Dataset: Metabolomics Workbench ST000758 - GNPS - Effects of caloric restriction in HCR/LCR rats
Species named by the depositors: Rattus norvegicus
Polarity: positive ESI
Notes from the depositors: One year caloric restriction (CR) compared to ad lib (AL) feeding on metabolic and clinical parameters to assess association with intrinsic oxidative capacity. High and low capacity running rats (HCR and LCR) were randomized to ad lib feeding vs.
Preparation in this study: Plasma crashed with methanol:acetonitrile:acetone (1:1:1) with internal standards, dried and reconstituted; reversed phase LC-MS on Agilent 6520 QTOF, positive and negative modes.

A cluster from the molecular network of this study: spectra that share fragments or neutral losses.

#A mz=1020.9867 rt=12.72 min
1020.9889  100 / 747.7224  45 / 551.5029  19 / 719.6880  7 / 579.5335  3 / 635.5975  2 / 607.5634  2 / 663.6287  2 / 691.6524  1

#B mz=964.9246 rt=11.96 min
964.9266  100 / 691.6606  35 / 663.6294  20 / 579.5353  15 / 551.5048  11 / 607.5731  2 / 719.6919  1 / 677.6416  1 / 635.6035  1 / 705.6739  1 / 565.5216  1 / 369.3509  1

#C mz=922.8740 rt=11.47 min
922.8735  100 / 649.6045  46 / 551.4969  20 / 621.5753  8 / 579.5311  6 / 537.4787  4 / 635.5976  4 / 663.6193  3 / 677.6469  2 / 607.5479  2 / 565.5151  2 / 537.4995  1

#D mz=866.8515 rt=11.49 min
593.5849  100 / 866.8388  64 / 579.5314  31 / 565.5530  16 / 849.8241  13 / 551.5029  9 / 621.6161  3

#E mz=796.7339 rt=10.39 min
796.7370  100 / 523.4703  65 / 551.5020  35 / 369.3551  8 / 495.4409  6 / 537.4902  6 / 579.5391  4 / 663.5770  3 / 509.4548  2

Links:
B - D: 98.0731 (+C6H10O)
A - B: 56.0621 (+C4H8)
B - C: 42.0505 (+C3H6)
B - E: 168.1906 (+C12H24)

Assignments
B: Peaks explained: 691.6606 C45H87O4+, 663.6294 C43H83O4+. Lipid: TG 58:0 (C61H118O6, [M+NH4]+).
D: Ion formula probably C55H112NO5+.
A: Ion formula probably C65H130NO6+.
C: Ion formula C58H116NO6+; adduct and structure open. Class: Glycerolipids.
E: Level 3: TG 46:0 | C49H94O6 | [M+NH4]+.
